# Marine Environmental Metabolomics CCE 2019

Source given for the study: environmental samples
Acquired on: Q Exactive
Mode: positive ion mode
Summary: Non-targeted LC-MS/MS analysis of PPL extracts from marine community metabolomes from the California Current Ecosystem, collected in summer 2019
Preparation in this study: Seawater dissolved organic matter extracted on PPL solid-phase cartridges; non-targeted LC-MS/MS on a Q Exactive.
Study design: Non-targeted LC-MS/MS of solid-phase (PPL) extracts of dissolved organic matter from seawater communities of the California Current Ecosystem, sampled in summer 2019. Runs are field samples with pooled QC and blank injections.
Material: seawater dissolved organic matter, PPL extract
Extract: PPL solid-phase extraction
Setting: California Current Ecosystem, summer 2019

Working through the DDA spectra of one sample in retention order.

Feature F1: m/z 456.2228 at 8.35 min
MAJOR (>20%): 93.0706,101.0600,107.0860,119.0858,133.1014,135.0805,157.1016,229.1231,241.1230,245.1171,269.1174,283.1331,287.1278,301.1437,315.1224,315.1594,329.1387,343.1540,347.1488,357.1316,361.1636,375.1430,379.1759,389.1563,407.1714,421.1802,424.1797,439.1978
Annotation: Ion formula C22H34NO9+; adduct and structure open.
Peak assignments: 93.0706: C7H9+ | 101.0600: C5H9O2+ | 107.0860: C8H11+ | 119.0858: C9H11+ | 133.1014: C10H13+ | 135.0805: C9H11O+ | 157.1016: C12H13+ | 229.1231: C15H17O2+ | 241.1230: C16H17O2+ | 245.1171: C15H17O3+ | 315.1594: C19H23O4+ loss of C3H11NO5 | 329.1387: C19H21O5+ loss of C3H13NO4 | 343.1540: C20H23O5+ loss of C2H11NO4 | 347.1488: C19H23O6+ loss of C3H11NO3 | 379.1759: C20H27O7+ loss of C2H7NO2 | 407.1714: C21H27O8+ loss of CH7NO | 439.1978: C22H31O9+ loss of NH3

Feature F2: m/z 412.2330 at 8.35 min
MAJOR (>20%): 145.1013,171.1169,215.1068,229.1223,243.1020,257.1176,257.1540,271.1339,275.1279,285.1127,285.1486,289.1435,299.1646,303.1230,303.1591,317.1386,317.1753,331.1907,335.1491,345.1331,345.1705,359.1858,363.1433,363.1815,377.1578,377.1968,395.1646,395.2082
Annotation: Ion formula C21H34NO7+; adduct and structure open.
Peak assignments: 171.1169: C13H15+ | 215.1068: C14H15O2+ loss of C7H19NO5 | 285.1486: C18H21O3+ loss of C3H13NO4 | 299.1646: C19H23O3+ loss of C2H11NO4 | 303.1591: C18H23O4+ loss of C3H11NO3 | 317.1386: C18H21O5+ loss of C3H13NO2 | 317.1753: C19H25O4+ loss of C2H9NO3 | 331.1907: C20H27O4+ loss of CH7NO3 | 335.1491: C18H23O6+ loss of C3H11NO | 345.1705: C20H25O5+ loss of CH9NO2 | 359.1858: C21H27O5+ loss of 2 H2O + NH3 | 363.1815: C20H27O6+ loss of CH7NO | 377.1968: C21H29O6+ loss of H2O + NH3 | 395.2082: C21H31O7+ loss of NH3

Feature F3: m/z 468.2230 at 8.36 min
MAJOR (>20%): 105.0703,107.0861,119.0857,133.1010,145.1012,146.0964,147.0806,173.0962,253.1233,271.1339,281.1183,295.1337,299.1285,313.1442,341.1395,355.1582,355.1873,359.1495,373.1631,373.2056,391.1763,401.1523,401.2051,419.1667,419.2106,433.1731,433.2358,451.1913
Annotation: Ion formula C23H34NO9+; adduct and structure open.
Peak assignments: 105.0703: C8H9+ | 107.0861: C8H11+ | 119.0857: C9H11+ | 133.1010: C10H13+ | 147.0806: C10H11O+ | 173.0962: C12H13O+ | 253.1233: C17H17O2+ | 271.1339: C17H19O3+ loss of C6H15NO6 | 341.1395: C20H21O5+ loss of C3H13NO4 | 359.1495: C20H23O6+ loss of C3H11NO3 | 391.1763: C21H27O7+ loss of C2H7NO2 | 401.2051: C19H31NO8+•

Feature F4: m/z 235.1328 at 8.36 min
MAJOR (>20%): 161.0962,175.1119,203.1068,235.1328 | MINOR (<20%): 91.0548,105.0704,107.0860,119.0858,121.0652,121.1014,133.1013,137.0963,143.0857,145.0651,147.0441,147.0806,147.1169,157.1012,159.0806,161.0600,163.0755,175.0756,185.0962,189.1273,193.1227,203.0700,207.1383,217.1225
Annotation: Ion formula C14H19O3+; adduct and structure open.
Peak assignments: 91.0548: C7H7+ loss of C7H12O3 | 105.0704: C8H9+ loss of C6H10O3 | 107.0860: C8H11+ loss of C6H8O3 | 119.0858: C9H11+ loss of C5H8O3 | 121.0652: C8H9O+ loss of C6H10O2 | 121.1014: C9H13+ loss of C5H6O3 | 133.1013: C10H13+ loss of C4H6O3 | 137.0963: C9H13O+ loss of C5H6O2 | 143.0857: C11H11+ loss of C3H8O3 | 145.0651: C10H9O+ loss of C4H10O2 | 147.0441: C9H7O2+ loss of C5H12O | 147.0806: C10H11O+ loss of C4H8O2 | 147.1169: C11H15+ loss of C3H4O3 | 157.1012: C12H13+ loss of C2H6O3 | 159.0806: C11H11O+ loss of C3H8O2 | 161.0600: C10H9O2+ loss of C4H10O | 161.0962: C11H13O+ loss of C3H6O2 | 163.0755: C10H11O2+ loss of C4H8O | 175.0756: C11H11O2+ loss of C3H8O | 175.1119: C12H15O+ loss of C2H4O2 | 185.0962: C13H13O+ loss of CH6O2 | 189.1273: C13H17O+ loss of CH2O2 | 193.1227: C12H17O2+ loss of C2H2O | 203.1068: C13H15O2+ loss of CH4O | 207.1383: C13H19O2+ loss of CO | 217.1225: C14H17O2+ loss of H2O | 235.1328: C14H19O3+ precursor

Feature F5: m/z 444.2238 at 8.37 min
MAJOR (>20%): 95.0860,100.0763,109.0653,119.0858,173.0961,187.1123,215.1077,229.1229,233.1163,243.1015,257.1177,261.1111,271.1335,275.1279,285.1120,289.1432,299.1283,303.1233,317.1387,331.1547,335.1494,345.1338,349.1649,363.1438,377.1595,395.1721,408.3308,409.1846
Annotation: Ion formula C21H34NO9+; adduct and structure open.
Peak assignments: 95.0860: C7H11+ | 109.0653: C7H9O+ | 119.0858: C9H11+ | 173.0961: C12H13O+ | 187.1123: C13H15O+ | 215.1077: C14H15O2+ | 229.1229: C15H17O2+ | 243.1015: C15H15O3+ | 299.1283: C18H19O4+ loss of C3H15NO5 | 317.1387: C18H21O5+ loss of C3H13NO4 | 331.1547: C19H23O5+ loss of C2H11NO4 | 335.1494: C18H23O6+ loss of C3H11NO3 | 345.1338: C19H21O6+ loss of C2H13NO3 | 349.1649: C19H25O6+ loss of C2H9NO3 | 363.1438: C19H23O7+ loss of C2H11NO2 | 377.1595: C20H25O7+ loss of CH9NO2 | 395.1721: C20H27O8+ loss of CH7NO

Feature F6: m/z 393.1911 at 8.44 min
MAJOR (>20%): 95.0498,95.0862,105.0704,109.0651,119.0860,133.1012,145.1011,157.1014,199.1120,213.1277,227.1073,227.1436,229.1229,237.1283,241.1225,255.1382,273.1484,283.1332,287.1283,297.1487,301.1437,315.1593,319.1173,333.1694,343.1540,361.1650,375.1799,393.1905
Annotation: Ion formula C21H29O7+; adduct and structure open.
Peak assignments: 95.0498: C6H7O+ | 95.0862: C7H11+ | 105.0704: C8H9+ | 109.0651: C7H9O+ | 119.0860: C9H11+ | 133.1012: C10H13+ | 157.1014: C12H13+ | 199.1120: C14H15O+ loss of C7H14O6 | 213.1277: C15H17O+ loss of C6H12O6 | 227.1073: C15H15O2+ loss of C6H14O5 | 227.1436: C16H19O+ loss of C5H10O6 | 229.1229: C15H17O2+ loss of C6H12O5 | 241.1225: C16H17O2+ loss of C5H12O5 | 255.1382: C17H19O2+ loss of C4H10O5 | 273.1484: C17H21O3+ loss of C4H8O4 | 283.1332: C18H19O3+ loss of C3H10O4 | 287.1283: C17H19O4+ loss of C4H10O3 | 297.1487: C19H21O3+ loss of C2H8O4 | 301.1437: C18H21O4+ loss of C3H8O3 | 315.1593: C19H23O4+ loss of C2H6O3 | 343.1540: C20H23O5+ loss of CH6O2 | 361.1650: C20H25O6+ loss of CH4O | 393.1905: C21H29O7+ precursor

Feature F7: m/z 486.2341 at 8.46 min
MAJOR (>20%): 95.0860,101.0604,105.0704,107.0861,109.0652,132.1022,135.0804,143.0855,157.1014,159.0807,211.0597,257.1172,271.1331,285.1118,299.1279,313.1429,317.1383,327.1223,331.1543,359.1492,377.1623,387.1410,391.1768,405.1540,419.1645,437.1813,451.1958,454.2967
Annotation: Ion formula C23H36NO10+; adduct and structure open.
Peak assignments: 95.0860: C7H11+ | 101.0604: C5H9O2+ | 105.0704: C8H9+ | 107.0861: C8H11+ | 109.0652: C7H9O+ | 135.0804: C9H11O+ | 143.0855: C11H11+ | 157.1014: C12H13+ | 159.0807: C11H11O+ | 257.1172: C16H17O3+ | 359.1492: C20H23O6+ loss of C3H13NO4 | 391.1768: C21H27O7+ loss of C2H9NO3 | 437.1813: C22H29O9+ loss of CH7NO

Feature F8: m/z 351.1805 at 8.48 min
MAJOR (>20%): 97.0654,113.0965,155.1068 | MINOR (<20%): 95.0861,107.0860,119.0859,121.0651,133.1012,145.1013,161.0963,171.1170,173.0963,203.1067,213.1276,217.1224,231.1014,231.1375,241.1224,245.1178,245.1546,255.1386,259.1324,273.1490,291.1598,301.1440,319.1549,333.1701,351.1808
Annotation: Ion formula C19H27O6+; adduct and structure open.
Peak assignments: 95.0861: C7H11+ | 97.0654: C6H9O+ | 107.0860: C8H11+ | 113.0965: C7H13O+ | 119.0859: C9H11+ | 121.0651: C8H9O+ | 133.1012: C10H13+ | 155.1068: C9H15O2+ loss of C10H12O4 | 161.0963: C11H13O+ loss of C8H14O5 | 171.1170: C13H15+ loss of C6H12O6 | 173.0963: C12H13O+ loss of C7H14O5 | 203.1067: C13H15O2+ loss of C6H12O4 | 213.1276: C15H17O+ loss of C4H10O5 | 217.1224: C14H17O2+ loss of C5H10O4 | 231.1014: C14H15O3+ loss of C5H12O3 | 241.1224: C16H17O2+ loss of C3H10O4 | 245.1178: C15H17O3+ loss of C4H10O3 | 245.1546: C16H21O2+ loss of C3H6O4 | 255.1386: C17H19O2+ loss of C2H8O4 | 273.1490: C17H21O3+ loss of C2H6O3 | 291.1598: C17H23O4+ loss of C2H4O2 | 301.1440: C18H21O4+ loss of CH6O2 | 319.1549: C18H23O5+ loss of CH4O | 333.1701: C19H25O5+ loss of H2O | 351.1808: C19H27O6+ precursor

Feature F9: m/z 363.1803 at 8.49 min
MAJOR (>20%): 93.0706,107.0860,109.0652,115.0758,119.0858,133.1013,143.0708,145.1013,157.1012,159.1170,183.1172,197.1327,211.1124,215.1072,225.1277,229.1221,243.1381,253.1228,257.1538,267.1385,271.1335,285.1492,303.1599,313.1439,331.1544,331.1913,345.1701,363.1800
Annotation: Ion formula C20H27O6+; adduct and structure open.
Peak assignments: 93.0706: C7H9+ | 107.0860: C8H11+ | 109.0652: C7H9O+ | 115.0758: C6H11O2+ | 119.0858: C9H11+ | 133.1013: C10H13+ | 143.0708: C7H11O3+ | 157.1012: C12H13+ | 159.1170: C12H15+ | 183.1172: C14H15+ loss of C6H12O6 | 197.1327: C15H17+ loss of C5H10O6 | 211.1124: C15H15O+ loss of C5H12O5 | 215.1072: C14H15O2+ loss of C6H12O4 | 225.1277: C16H17O+ loss of C4H10O5 | 229.1221: C15H17O2+ loss of C5H10O4 | 243.1381: C16H19O2+ loss of C4H8O4 | 253.1228: C17H17O2+ loss of C3H10O4 | 257.1538: C17H21O2+ loss of C3H6O4 | 267.1385: C18H19O2+ loss of C2H8O4 | 271.1335: C17H19O3+ loss of C3H8O3 | 285.1492: C18H21O3+ loss of C2H6O3 | 303.1599: C18H23O4+ loss of C2H4O2 | 313.1439: C19H21O4+ loss of CH6O2 | 331.1544: C19H23O5+ loss of CH4O | 345.1701: C20H25O5+ loss of H2O | 363.1800: C20H27O6+ precursor

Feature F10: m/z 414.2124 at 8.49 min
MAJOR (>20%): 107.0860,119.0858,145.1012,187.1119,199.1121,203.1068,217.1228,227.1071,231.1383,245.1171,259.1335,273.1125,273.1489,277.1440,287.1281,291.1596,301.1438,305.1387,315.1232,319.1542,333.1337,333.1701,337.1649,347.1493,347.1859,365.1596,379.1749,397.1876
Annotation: C20H32NO8+; most likely C20H28O8 as [M+NH4]+. No structure assigned.
Peak assignments: 107.0860: C8H11+ | 119.0858: C9H11+ | 187.1119: C13H15O+ | 199.1121: C14H15O+ | 203.1068: C13H15O2+ | 217.1228: C14H17O2+ loss of C6H15NO6 | 227.1071: C15H15O2+ loss of C5H17NO6 | 231.1383: C15H19O2+ loss of C5H13NO6 | 273.1489: C17H21O3+ loss of C3H11NO5 | 277.1440: C16H21O4+ loss of C4H11NO4 | 287.1281: C17H19O4+ loss of C3H13NO4 | 291.1596: C17H23O4+ loss of C3H9NO4 | 301.1438: C18H21O4+ loss of C2H11NO4 | 305.1387: C17H21O5+ loss of C3H11NO3 | 315.1232: C18H19O5+ loss of C2H13NO3 | 319.1542: C18H23O5+ loss of C2H9NO3 | 333.1337: C18H21O6+ loss of C2H11NO2 | 333.1701: C19H25O5+ loss of CH7NO3 | 337.1649: C18H25O6+ loss of C2H7NO2 | 347.1493: C19H23O6+ loss of CH9NO2 | 365.1596: C19H25O7+ loss of CH7NO | 379.1749: C20H27O7+ loss of H2O + NH3 | 397.1876: C20H29O8+ loss of NH3

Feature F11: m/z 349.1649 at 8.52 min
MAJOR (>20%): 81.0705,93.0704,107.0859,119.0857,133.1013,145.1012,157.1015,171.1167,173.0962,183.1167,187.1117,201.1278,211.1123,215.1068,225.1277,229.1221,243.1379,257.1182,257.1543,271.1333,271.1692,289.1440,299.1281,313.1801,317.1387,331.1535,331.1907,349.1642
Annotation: Ion formula C19H25O6+; adduct and structure open.
Peak assignments: 81.0705: C6H9+ | 93.0704: C7H9+ | 107.0859: C8H11+ | 119.0857: C9H11+ | 133.1013: C10H13+ | 157.1015: C12H13+ loss of C7H12O6 | 171.1167: C13H15+ loss of C6H10O6 | 173.0962: C12H13O+ loss of C7H12O5 | 183.1167: C14H15+ loss of C5H10O6 | 187.1117: C13H15O+ loss of C6H10O5 | 201.1278: C14H17O+ loss of C5H8O5 | 211.1123: C15H15O+ loss of C4H10O5 | 215.1068: C14H15O2+ loss of C5H10O4 | 225.1277: C16H17O+ loss of C3H8O5 | 229.1221: C15H17O2+ loss of C4H8O4 | 243.1379: C16H19O2+ loss of C3H6O4 | 257.1182: C16H17O3+ loss of C3H8O3 | 257.1543: C17H21O2+ loss of C2H4O4 | 271.1333: C17H19O3+ loss of C2H6O3 | 271.1692: C18H23O2+ loss of CH2O4 | 289.1440: C17H21O4+ loss of C2H4O2 | 299.1281: C18H19O4+ loss of CH6O2 | 317.1387: C18H21O5+ loss of CH4O | 349.1642: C19H25O6+ precursor

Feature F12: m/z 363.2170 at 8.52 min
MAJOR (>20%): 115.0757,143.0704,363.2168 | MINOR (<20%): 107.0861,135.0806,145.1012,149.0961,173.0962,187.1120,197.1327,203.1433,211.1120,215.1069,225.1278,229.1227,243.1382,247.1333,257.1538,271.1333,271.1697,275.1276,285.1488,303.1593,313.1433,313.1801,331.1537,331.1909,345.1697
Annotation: Ion formula C21H31O5+; adduct and structure open.
Peak assignments: 107.0861: C8H11+ | 115.0757: C6H11O2+ | 135.0806: C9H11O+ | 143.0704: C7H11O3+ | 149.0961: C10H13O+ | 173.0962: C12H13O+ loss of C9H18O4 | 187.1120: C13H15O+ loss of C8H16O4 | 197.1327: C15H17+ loss of C6H14O5 | 203.1433: C14H19O+ loss of C7H12O4 | 215.1069: C14H15O2+ loss of C7H16O3 | 229.1227: C15H17O2+ loss of C6H14O3 | 243.1382: C16H19O2+ loss of C5H12O3 | 247.1333: C15H19O3+ loss of C6H12O2 | 257.1538: C17H21O2+ loss of C4H10O3 | 271.1697: C18H23O2+ loss of C3H8O3 | 275.1276: C16H19O4+ loss of C5H12O | 285.1488: C18H21O3+ loss of C3H10O2 | 303.1593: C18H23O4+ loss of C3H8O | 313.1801: C20H25O3+ loss of CH6O2 | 331.1909: C20H27O4+ loss of CH4O | 363.2168: C21H31O5+ precursor

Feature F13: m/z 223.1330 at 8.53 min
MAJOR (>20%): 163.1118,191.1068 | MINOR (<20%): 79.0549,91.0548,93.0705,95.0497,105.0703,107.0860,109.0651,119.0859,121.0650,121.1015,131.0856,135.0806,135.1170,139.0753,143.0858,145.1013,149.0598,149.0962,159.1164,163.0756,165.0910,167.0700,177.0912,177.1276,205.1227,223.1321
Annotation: Ion formula C13H19O3+; adduct and structure open.
Peak assignments: 79.0549: C6H7+ loss of C7H12O3 | 91.0548: C7H7+ loss of C6H12O3 | 93.0705: C7H9+ loss of C6H10O3 | 105.0703: C8H9+ loss of C5H10O3 | 107.0860: C8H11+ loss of C5H8O3 | 119.0859: C9H11+ loss of C4H8O3 | 121.0650: C8H9O+ loss of C5H10O2 | 121.1015: C9H13+ loss of C4H6O3 | 135.0806: C9H11O+ loss of C4H8O2 | 135.1170: C10H15+ loss of C3H4O3 | 149.0962: C10H13O+ loss of C3H6O2 | 163.0756: C10H11O2+ loss of C3H8O | 163.1118: C11H15O+ loss of C2H4O2 | 191.1068: C12H15O2+ loss of CH4O | 205.1227: C13H17O2+ loss of H2O | 223.1321: C13H19O3+ precursor

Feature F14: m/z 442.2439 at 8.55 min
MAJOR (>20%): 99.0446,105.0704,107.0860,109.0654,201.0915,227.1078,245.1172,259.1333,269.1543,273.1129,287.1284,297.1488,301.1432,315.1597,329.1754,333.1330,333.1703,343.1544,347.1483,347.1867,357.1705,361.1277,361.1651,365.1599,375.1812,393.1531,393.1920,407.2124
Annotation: C22H36NO8+; most likely C22H32O8 as [M+NH4]+. No structure assigned.
Peak assignments: 99.0446: C5H7O2+ | 105.0704: C8H9+ | 107.0860: C8H11+ | 109.0654: C7H9O+ | 201.0915: C13H13O2+ | 227.1078: C15H15O2+ | 297.1488: C19H21O3+ loss of C3H15NO5 | 315.1597: C19H23O4+ loss of C3H13NO4 | 329.1754: C20H25O4+ loss of C2H11NO4 | 333.1703: C19H25O5+ loss of C3H11NO3 | 343.1544: C20H23O5+ loss of C2H13NO3 | 347.1867: C20H27O5+ loss of C2H9NO3 | 357.1705: C21H25O5+ loss of CH11NO3 | 361.1651: C20H25O6+ loss of C2H11NO2 | 365.1599: C19H25O7+ loss of C3H11NO | 375.1812: C21H27O6+ loss of CH9NO2 | 393.1920: C21H29O7+ loss of CH7NO

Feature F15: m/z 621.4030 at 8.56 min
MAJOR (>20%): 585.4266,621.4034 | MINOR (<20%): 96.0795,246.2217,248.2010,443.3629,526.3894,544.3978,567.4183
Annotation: No confident match or formula.

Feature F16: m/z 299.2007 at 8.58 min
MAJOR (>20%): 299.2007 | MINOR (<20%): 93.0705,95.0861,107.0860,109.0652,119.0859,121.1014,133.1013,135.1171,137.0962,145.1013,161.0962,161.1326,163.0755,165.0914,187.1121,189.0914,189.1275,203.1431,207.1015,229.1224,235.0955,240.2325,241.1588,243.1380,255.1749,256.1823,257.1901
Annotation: Ion formula C20H27O2+; adduct and structure open.
Peak assignments: 93.0705: C7H9+ | 95.0861: C7H11+ | 107.0860: C8H11+ loss of C12H16O2 | 109.0652: C7H9O+ loss of C13H18O | 119.0859: C9H11+ loss of C11H16O2 | 121.1014: C9H13+ loss of C11H14O2 | 133.1013: C10H13+ loss of C10H14O2 | 135.1171: C10H15+ loss of C10H12O2 | 137.0962: C9H13O+ loss of C11H14O | 161.0962: C11H13O+ loss of C9H14O | 161.1326: C12H17+ loss of C8H10O2 | 163.0755: C10H11O2+ loss of C10H16 | 165.0914: C10H13O2+ loss of C10H14 | 187.1121: C13H15O+ loss of C7H12O | 189.0914: C12H13O2+ loss of C8H14 | 189.1275: C13H17O+ loss of C7H10O | 203.1431: C14H19O+ loss of C6H8O | 229.1224: C15H17O2+ loss of C5H10 | 241.1588: C17H21O+ loss of C3H6O | 243.1380: C16H19O2+ loss of C4H8 | 255.1749: C18H23O+ loss of C2H4O | 256.1823: C18H24O+• | 257.1901: C18H25O+ loss of C2H2O | 299.2007: C20H27O2+ precursor

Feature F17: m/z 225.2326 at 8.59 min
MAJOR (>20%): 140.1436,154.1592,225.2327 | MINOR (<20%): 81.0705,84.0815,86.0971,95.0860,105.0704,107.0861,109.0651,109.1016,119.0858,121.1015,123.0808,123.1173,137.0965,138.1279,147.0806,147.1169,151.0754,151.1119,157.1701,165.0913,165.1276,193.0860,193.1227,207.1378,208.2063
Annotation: C14H29N2+; most likely C14H28N2 as [M+H]+. No structure assigned.
Peak assignments: 81.0705: C6H9+ loss of C8H20N2 | 84.0815: C5H10N+ loss of C9H19N | 86.0971: C5H12N+ loss of C9H17N | 95.0860: C7H11+ loss of C7H18N2 | 105.0704: C8H9+ loss of C6H20N2 | 107.0861: C8H11+ loss of C6H18N2 | 109.1016: C8H13+ loss of C6H16N2 | 119.0858: C9H11+ loss of C5H18N2 | 121.1015: C9H13+ loss of C5H16N2 | 123.1173: C9H15+ loss of C5H14N2 | 138.1279: C9H16N+ loss of C5H13N | 140.1436: C9H18N+ loss of C5H11N | 154.1592: C10H20N+ loss of C4H9N | 157.1701: C9H21N2+ loss of C5H8 | 208.2063: C14H26N+ loss of NH3 | 225.2327: C14H29N2+ precursor

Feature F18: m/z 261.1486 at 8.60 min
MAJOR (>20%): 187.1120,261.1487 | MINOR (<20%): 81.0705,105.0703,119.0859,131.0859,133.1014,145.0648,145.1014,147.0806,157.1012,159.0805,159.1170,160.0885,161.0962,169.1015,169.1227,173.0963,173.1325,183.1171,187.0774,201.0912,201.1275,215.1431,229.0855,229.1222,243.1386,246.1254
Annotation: Ion formula C16H21O3+; adduct and structure open.
Peak assignments: 81.0705: C6H9+ loss of C10H12O3 | 119.0859: C9H11+ loss of C7H10O3 | 131.0859: C10H11+ loss of C6H10O3 | 133.1014: C10H13+ loss of C6H8O3 | 145.0648: C10H9O+ loss of C6H12O2 | 157.1012: C12H13+ loss of C4H8O3 | 159.0805: C11H11O+ loss of C5H10O2 | 159.1170: C12H15+ loss of C4H6O3 | 161.0962: C11H13O+ loss of C5H8O2 | 173.0963: C12H13O+ loss of C4H8O2 | 173.1325: C13H17+ loss of C3H4O3 | 183.1171: C14H15+ loss of C2H6O3 | 187.1120: C13H15O+ loss of C3H6O2 | 201.0912: C13H13O2+ loss of C3H8O | 201.1275: C14H17O+ loss of C2H4O2 | 229.1222: C15H17O2+ loss of CH4O | 243.1386: C16H19O2+ loss of H2O | 261.1487: C16H21O3+ precursor

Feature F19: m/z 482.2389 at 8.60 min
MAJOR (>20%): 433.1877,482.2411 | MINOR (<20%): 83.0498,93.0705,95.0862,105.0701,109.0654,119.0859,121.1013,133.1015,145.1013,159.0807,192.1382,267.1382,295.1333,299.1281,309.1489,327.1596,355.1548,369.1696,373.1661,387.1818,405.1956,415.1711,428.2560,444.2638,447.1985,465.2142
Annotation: Ion formula C24H36NO9+; adduct and structure open.
Peak assignments: 83.0498: C5H7O+ | 93.0705: C7H9+ | 95.0862: C7H11+ | 105.0701: C8H9+ | 109.0654: C7H9O+ | 119.0859: C9H11+ | 121.1013: C9H13+ | 133.1015: C10H13+ | 159.0807: C11H11O+ | 192.1382: C12H18NO+ | 355.1548: C21H23O5+ loss of C3H13NO4 | 369.1696: C22H25O5+ loss of C2H11NO4 | 373.1661: C21H25O6+ loss of C3H11NO3 | 387.1818: C22H27O6+ loss of C2H9NO3 | 433.1877: C23H29O8+ loss of CH7NO | 465.2142: C24H33O9+ loss of NH3 | 482.2411: C24H36NO9+ precursor

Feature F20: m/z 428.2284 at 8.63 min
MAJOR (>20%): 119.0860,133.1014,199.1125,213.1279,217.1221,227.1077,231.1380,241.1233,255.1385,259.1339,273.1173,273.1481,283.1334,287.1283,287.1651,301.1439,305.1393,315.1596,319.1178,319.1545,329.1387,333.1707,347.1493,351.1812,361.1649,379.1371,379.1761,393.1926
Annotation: C21H34NO8+; most likely C21H30O8 as [M+NH4]+. No structure assigned.
Peak assignments: 119.0860: C9H11+ | 133.1014: C10H13+ | 199.1125: C14H15O+ | 213.1279: C15H17O+ | 217.1221: C14H17O2+ | 227.1077: C15H15O2+ | 231.1380: C15H19O2+ loss of C6H15NO6 | 283.1334: C18H19O3+ loss of C3H15NO5 | 287.1651: C18H23O3+ loss of C3H11NO5 | 301.1439: C18H21O4+ loss of C3H13NO4 | 315.1596: C19H23O4+ loss of C2H11NO4 | 319.1545: C18H23O5+ loss of C3H11NO3 | 329.1387: C19H21O5+ loss of C2H13NO3 | 333.1707: C19H25O5+ loss of C2H9NO3 | 347.1493: C19H23O6+ loss of C2H11NO2 | 351.1812: C19H27O6+ loss of C2H7NO2 | 361.1649: C20H25O6+ loss of CH9NO2 | 379.1761: C20H27O7+ loss of CH7NO | 393.1926: C21H29O7+ loss of H2O + NH3
